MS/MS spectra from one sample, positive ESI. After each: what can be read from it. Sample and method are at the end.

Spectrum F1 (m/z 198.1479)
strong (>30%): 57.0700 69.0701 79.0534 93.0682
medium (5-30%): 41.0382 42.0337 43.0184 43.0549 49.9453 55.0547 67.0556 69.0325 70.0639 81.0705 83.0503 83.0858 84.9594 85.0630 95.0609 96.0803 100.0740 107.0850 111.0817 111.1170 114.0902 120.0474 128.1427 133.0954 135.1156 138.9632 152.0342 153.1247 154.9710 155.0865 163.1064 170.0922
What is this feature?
Composition C11H20NO2+; not identified further.
Assigned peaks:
- 135.1156 = C10H15+ (loss of CH5NO2)
- 128.1427 = C8H18N+ (loss of C3H2O2)
- 114.0902 = C6H12NO+ (loss of C5H8O)
- 111.1170 = C8H15+ (loss of C3H5NO2)
- 107.0850 = C8H11+ (loss of C3H9NO2)
- 96.0803 = C6H10N+
- 83.0858 = C6H11+
- 81.0705 = C6H9+
- 79.0534 = C6H7+
- 70.0639 = C4H8N+
- 69.0701 = C5H9+
- 69.0325 = C4H5O+
- 57.0700 = C4H9+
- 55.0547 = C4H7+
- 43.0549 = C3H7+
- 43.0184 = C2H3O+
- 42.0337 = C2H4N+
- 41.0382 = C3H5+
Ranked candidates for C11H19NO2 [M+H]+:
- azacyclododecane-2,12-dione, O=C1CCCCCCCCCC(=O)N1: 0.13
- none of these: 0.87

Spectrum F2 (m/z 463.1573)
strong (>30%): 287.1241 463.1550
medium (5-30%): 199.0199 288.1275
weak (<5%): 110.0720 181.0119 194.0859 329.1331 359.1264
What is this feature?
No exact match. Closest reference: 6-(3-benzoyloxy-2-hydroxypropoxy)-3,4,5-trihydroxyoxane-2-carboxylic acid, O=C(OCC(O)COC1OC(C(=O)O)C(O)C(O)C1O)c1ccccc1 ([M+Na]+ 395.0949), shifted by +68.0626 (+C5H8). Likely C21H28O10, observed as [M+Na]+. Treat the relationship as a lead only.
Assigned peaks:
- 463.1550 = C21H28NaO10+ precursor
- 329.1331 = C17H22NaO5+
- 287.1241 = C15H20NaO4+
- 199.0199 = C6H8NaO6+
- 181.0119 = C8H5O5+

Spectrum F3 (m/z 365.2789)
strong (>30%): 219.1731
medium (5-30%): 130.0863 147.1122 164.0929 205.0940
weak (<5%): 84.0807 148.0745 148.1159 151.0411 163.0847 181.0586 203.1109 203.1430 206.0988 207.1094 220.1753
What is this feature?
Ion C21H37N2O3+, likely [M+H]+ of C21H36N2O3; structure open. Likely class: Carboxylic acids and derivatives.
Assigned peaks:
- 219.1731 = C15H23O+
- 147.1122 = C6H15N2O2+
- 130.0863 = C6H12NO2+
Ranked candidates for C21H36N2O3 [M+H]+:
- CC(C)(C)c1cc(CNCCCCC(N)C(=O)O)cc(C(C)(C)C)c1O (in silico): 0.20
- none of these: 0.80

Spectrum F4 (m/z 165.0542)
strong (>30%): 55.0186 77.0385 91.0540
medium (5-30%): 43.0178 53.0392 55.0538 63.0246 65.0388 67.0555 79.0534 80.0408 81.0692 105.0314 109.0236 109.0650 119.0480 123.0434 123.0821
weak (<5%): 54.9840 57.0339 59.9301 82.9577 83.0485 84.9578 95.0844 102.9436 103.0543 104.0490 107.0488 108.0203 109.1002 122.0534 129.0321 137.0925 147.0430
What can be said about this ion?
Ion formula probably C9H9O3+. Possibly formed in the source.
Assigned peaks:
- 147.0430 = C9H7O2+ (loss of H2O)
- 123.0434 = C7H7O2+ (loss of C2H2O)
- 119.0480 = C8H7O+ (loss of CH2O2)
- 109.0650 = C7H9O+ (loss of C2O2)
- 91.0540 = C7H7+ (loss of C2H2O3)
- 83.0485 = C5H7O+ (loss of C4H2O2)
- 81.0692 = C6H9+ (loss of C3O3)
- 79.0534 = C6H7+ (loss of C3H2O3)
- 77.0385 = C6H5+ (loss of C3H4O3)
- 65.0388 = C5H5+
- 55.0186 = C3H3O+
- 53.0392 = C4H5+
- 43.0178 = C2H3O+

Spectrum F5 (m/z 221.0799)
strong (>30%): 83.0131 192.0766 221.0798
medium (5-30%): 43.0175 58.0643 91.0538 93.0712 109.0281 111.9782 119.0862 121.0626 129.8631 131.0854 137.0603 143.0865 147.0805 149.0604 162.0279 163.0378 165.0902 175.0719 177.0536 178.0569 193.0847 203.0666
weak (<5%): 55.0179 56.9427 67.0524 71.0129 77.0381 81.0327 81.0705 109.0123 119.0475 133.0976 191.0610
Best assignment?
Ion formula probably C12H13O4+.
Assigned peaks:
- 221.0798 = C12H13O4+ precursor
- 193.0847 = C11H13O3+ (loss of CO)
- 192.0766 = C11H12O3+•
- 177.0536 = C10H9O3+ (loss of C2H4O)
- 165.0902 = C10H13O2+ (loss of C2O2)
- 163.0378 = C9H7O3+ (loss of C3H6O)
- 149.0604 = C9H9O2+ (loss of C3H4O2)
- 147.0805 = C10H11O+ (loss of C2H2O3)
- 137.0603 = C8H9O2+ (loss of C4H4O2)
- 131.0854 = C10H11+ (loss of C2H2O4)
- 119.0862 = C9H11+
- 111.9782 = C4O4+•
- 109.0281 = C6H5O2+
- 91.0538 = C7H7+
- 83.0131 = C4H3O2+
- 81.0705 = C6H9+
- 81.0327 = C5H5O+
- 77.0381 = C6H5+
- 71.0129 = C3H3O2+
- 55.0179 = C3H3O+
- 43.0175 = C2H3O+

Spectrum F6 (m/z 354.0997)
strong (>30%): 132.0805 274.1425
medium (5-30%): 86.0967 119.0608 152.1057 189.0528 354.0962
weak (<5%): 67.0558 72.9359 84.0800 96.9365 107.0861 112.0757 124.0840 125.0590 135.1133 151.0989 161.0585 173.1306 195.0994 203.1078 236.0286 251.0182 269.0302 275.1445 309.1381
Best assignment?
Ion C16H20NO6S+, likely [M+H]+ of C16H19NO6S; structure open.
Assigned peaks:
- 354.0962 = C16H20NO6S+ precursor
- 274.1425 = C16H20NO3+ (loss of SO3)
- 189.0528 = C11H9O3+
- 152.1057 = C9H14NO+
- 132.0805 = C9H10N+
- 86.0967 = C5H12N+
Ranked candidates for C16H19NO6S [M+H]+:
- O=C(C=CC=Cc1ccc(OS(=O)(=O)O)c(O)c1)N1CCCCC1 (in silico): 0.06
- O=C(C=CC=Cc1ccc(O)c(OS(=O)(=O)O)c1)N1CCCCC1 (in silico): 0.05
- none of these: 0.89

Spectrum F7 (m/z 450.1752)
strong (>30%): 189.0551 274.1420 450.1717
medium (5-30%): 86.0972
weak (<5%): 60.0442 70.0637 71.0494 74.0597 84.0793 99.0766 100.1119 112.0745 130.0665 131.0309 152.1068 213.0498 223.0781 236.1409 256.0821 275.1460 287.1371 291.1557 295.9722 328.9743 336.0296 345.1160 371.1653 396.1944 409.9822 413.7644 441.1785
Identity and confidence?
Ion C22H28NO9+, likely [M+H]+ of C22H27NO9; structure open.
Assigned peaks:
- 450.1717 = C22H28NO9+ precursor
- 274.1420 = C16H20NO3+
- 189.0551 = C11H9O3+
- 86.0972 = C5H12N+
- 74.0597 = C3H8NO+
- 70.0637 = C4H8N+
- 60.0442 = C2H6NO+
Ranked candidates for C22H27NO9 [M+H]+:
- O=C(O)C1OC(Oc2cc(C=CC=CC(=O)N3CCCCC3)ccc2O)C(O)C(O)C1O: 0.13
- O=C(O)C1OC(Oc2ccc(C=CC=CC(=O)N3CCCCC3)cc2O)C(O)C(O)C1O (in silico): 0.12
- none of these: 0.75

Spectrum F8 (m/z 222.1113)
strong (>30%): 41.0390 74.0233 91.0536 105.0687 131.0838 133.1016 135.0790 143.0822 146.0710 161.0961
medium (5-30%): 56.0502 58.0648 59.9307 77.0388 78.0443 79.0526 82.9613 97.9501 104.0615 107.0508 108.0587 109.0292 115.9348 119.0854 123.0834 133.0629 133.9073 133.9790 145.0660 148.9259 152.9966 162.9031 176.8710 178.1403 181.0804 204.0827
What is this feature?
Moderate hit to Metaxalone, Cc1cc(C)cc(OCC2CNC(=O)O2)c1; C12H15NO3 as [M+H]+. The formula is firmer than the structure.
Assigned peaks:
- 161.0961 = C11H13O+ (loss of CH3NO2)
- 135.0790 = C9H11O+ (loss of C3H5NO2)
- 133.1016 = C10H13+ (loss of C2H3NO3)
- 119.0854 = C9H11+
- 105.0687 = C8H9+
- 91.0536 = C7H7+
- 74.0233 = C2H4NO2+
- 56.0502 = C3H6N+

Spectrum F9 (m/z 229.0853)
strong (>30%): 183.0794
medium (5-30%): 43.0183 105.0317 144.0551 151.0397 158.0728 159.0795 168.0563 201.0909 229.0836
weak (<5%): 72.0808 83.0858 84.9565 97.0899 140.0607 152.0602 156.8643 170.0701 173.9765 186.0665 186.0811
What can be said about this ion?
Ion C14H13O3+, likely [M+H]+ of C14H12O3; structure open. Likely class: Naphthalenes.
Assigned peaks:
- 229.0836 = C14H13O3+ precursor
- 201.0909 = C13H13O2+ (loss of CO)
- 183.0794 = C13H11O+ (loss of CH2O2)
- 168.0563 = C12H8O+•
- 159.0795 = C11H11O+ (loss of C3H2O2)
- 151.0397 = C8H7O3+ (loss of C6H6)
- 43.0183 = C2H3O+
Ranked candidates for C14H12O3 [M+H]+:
- 2-(6-methoxynaphthalen-2-yl)prop-2-enoic acid, C=C(C(=O)O)c1ccc2cc(OC)ccc2c1: 0.21
- none of these: 0.79

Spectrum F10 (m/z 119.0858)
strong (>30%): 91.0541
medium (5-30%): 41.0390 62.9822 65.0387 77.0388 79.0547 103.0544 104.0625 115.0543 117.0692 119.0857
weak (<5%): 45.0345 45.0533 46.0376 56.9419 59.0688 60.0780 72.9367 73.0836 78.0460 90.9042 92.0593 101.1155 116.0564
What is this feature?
Composition C9H11+; not identified further. Likely class: Benzene and substituted derivatives.
Assigned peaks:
- 119.0857 = C9H11+ precursor
- 104.0625 = C8H8+•
- 103.0544 = C8H7+ (loss of CH4)
- 91.0541 = C7H7+ (loss of C2H4)
- 79.0547 = C6H7+ (loss of C3H4)
- 77.0388 = C6H5+ (loss of C3H6)
- 65.0387 = C5H5+ (loss of C4H6)
- 41.0390 = C3H5+ (loss of C6H6)

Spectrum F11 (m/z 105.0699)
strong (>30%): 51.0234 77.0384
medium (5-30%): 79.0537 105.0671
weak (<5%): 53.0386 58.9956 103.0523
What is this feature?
Composition C8H9+; not identified further.
Assigned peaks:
- 79.0537 = C6H7+ (loss of C2H2)
- 77.0384 = C6H5+ (loss of C2H4)
- 51.0234 = C4H3+ (loss of C4H6)

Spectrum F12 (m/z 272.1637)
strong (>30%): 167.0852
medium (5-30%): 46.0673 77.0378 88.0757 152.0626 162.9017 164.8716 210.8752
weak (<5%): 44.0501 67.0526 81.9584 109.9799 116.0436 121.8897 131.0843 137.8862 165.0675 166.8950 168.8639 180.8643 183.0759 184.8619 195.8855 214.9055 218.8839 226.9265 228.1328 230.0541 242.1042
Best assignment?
Ion C17H22NO2+, likely [M+H]+ of C17H21NO2; structure open.
Assigned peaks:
- 167.0852 = C13H11+
- 152.0626 = C12H8+•
- 88.0757 = C4H10NO+
- 77.0378 = C6H5+
- 44.0501 = C2H6N+
Ranked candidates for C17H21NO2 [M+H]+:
- Diphenhydramine-N-oxide, C[N+](C)([O-])CCOC(c1ccccc1)c1ccccc1: 0.30
- none of these: 0.70

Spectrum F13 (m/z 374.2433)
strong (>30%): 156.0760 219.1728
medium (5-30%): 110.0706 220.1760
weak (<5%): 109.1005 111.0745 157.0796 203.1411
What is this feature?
Ion C21H32N3O3+, likely [M+H]+ of C21H31N3O3; structure open. Likely class: Carboxylic acids and derivatives.
Assigned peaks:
- 219.1728 = C15H23O+
- 156.0760 = C6H10N3O2+
- 110.0706 = C5H8N3+
Ranked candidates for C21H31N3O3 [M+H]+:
- CC(C)(C)c1cc(CNC(Cc2cnc[nH]2)C(=O)O)cc(C(C)(C)C)c1O (in silico): 0.20
- none of these: 0.80

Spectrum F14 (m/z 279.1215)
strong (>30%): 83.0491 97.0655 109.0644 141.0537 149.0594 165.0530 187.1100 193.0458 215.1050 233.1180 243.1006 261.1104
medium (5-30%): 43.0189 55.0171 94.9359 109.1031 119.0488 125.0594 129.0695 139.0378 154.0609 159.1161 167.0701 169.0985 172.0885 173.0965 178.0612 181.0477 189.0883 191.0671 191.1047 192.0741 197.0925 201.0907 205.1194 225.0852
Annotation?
Ion C15H19O5+, likely [M+H]+ of C15H18O5; structure open.
Assigned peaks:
- 261.1104 = C15H17O4+ (loss of H2O)
- 243.1006 = C15H15O3+ (loss of 2 H2O)
- 233.1180 = C14H17O3+ (loss of CH2O2)
- 215.1050 = C14H15O2+ (loss of CH2O2 + H2O)
- 201.0907 = C13H13O2+ (loss of C2H6O3)
- 191.1047 = C12H15O2+ (loss of C3H4O3)
- 187.1100 = C13H15O+ (loss of C2H4O4)
- 178.0612 = C10H10O3+•
- 173.0965 = C12H13O+
- 172.0885 = C12H12O+•
- 167.0701 = C9H11O3+
- 165.0530 = C9H9O3+
- 159.1161 = C12H15+
- 154.0609 = C8H10O3+•
- 149.0594 = C9H9O2+
- 141.0537 = C7H9O3+
- 139.0378 = C7H7O3+
- 129.0695 = C10H9+
- 125.0594 = C7H9O2+
- 119.0488 = C8H7O+
- 109.0644 = C7H9O+
- 97.0655 = C6H9O+
- 83.0491 = C5H7O+
- 55.0171 = C3H3O+
- 43.0189 = C2H3O+
Ranked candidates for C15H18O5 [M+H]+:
- Nigbeauvin D, CC=CC=CC1OC=C2C(=CC(=O)C(C)(O)C2O)C1O: 0.17
- none of these: 0.83

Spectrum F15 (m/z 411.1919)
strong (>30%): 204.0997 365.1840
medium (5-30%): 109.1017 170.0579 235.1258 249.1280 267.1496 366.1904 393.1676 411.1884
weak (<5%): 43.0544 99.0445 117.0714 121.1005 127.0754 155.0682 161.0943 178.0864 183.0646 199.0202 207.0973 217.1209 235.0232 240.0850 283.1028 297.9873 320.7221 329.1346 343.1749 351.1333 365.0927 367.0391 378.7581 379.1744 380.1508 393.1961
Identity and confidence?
Ion C23H27N2O5+, likely [M+H]+ of C23H26N2O5; structure open.
Assigned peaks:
- 411.1884 = C23H27N2O5+ precursor
- 365.1840 = C22H25N2O3+ (loss of CH2O2)
- 267.1496 = C17H19N2O+
- 249.1280 = C18H17O+
- 109.1017 = C8H13+
- 99.0445 = C5H7O2+
- 43.0544 = C3H7+
Ranked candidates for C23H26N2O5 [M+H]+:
- Quinaprilat, CC(NC(CCc1ccccc1)C(=O)O)C(=O)N1Cc2ccccc2CC1C(=O)O: 0.30
- COC(=O)CN1C(=O)C(NC(CCc2ccccc2)C(=O)O)CCc2ccccc21 (in silico): 0.09
- none of these: 0.61

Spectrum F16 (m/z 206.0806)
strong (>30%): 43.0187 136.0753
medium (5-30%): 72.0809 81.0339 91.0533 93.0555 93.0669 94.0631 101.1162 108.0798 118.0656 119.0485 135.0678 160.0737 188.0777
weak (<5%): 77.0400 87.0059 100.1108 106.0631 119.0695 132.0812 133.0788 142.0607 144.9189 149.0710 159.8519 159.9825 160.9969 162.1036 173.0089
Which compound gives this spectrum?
Composition C11H12NO3+; not identified further.
Assigned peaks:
- 136.0753 = C8H10NO+ (loss of C3H2O2)
- 119.0485 = C8H7O+ (loss of C3H5NO2)
- 118.0656 = C8H8N+ (loss of C3H4O3)
- 108.0798 = C7H10N+ (loss of C4H2O3)
- 91.0533 = C7H7+
- 81.0339 = C5H5O+
- 43.0187 = C2H3O+
Ranked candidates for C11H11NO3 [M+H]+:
- N-(4-acetylphenyl)-2-oxopropanamide, CC(=O)C(=O)Nc1ccc(C(C)=O)cc1: 0.10
- none of these: 0.90

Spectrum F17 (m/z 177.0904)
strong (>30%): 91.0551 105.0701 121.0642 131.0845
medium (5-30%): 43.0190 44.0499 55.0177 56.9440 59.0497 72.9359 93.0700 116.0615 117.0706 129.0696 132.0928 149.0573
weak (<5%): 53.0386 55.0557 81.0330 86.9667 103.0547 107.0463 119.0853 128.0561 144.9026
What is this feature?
Composition C11H13O2+; not identified further.
Assigned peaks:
- 132.0928 = C10H12+•
- 131.0845 = C10H11+ (loss of CH2O2)
- 129.0696 = C10H9+ (loss of CH4O2)
- 121.0642 = C8H9O+ (loss of C3H4O)
- 119.0853 = C9H11+ (loss of C2H2O2)
- 117.0706 = C9H9+ (loss of C2H4O2)
- 116.0615 = C9H8+•
- 105.0701 = C8H9+ (loss of C3H4O2)
- 93.0700 = C7H9+ (loss of C4H4O2)
- 91.0551 = C7H7+ (loss of C4H6O2)
- 81.0330 = C5H5O+ (loss of C6H8O)
- 59.0497 = C3H7O+
- 55.0177 = C3H3O+
- 53.0386 = C4H5+
- 43.0190 = C2H3O+

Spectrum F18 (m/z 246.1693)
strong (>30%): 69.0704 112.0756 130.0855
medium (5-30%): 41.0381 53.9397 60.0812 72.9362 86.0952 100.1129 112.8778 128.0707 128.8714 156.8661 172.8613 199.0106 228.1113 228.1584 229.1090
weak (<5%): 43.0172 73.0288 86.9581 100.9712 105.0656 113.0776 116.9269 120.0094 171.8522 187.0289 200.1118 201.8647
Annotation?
Composition C12H24NO4+; not identified further.
Assigned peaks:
- 228.1584 = C12H22NO3+ (loss of H2O)
- 130.0855 = C6H12NO2+
- 128.0707 = C6H10NO2+
- 112.0756 = C6H10NO+
- 100.1129 = C6H14N+
- 86.0952 = C5H12N+
- 73.0288 = C3H5O2+
- 69.0704 = C5H9+
- 60.0812 = C3H10N+
- 41.0381 = C3H5+

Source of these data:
Sample origin: Homo sapiens
MS platform: 6545 Q-TOF LC/MS
Dataset: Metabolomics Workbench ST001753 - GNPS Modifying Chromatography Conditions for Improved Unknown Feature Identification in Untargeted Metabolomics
Tags: GNPS
MassIVE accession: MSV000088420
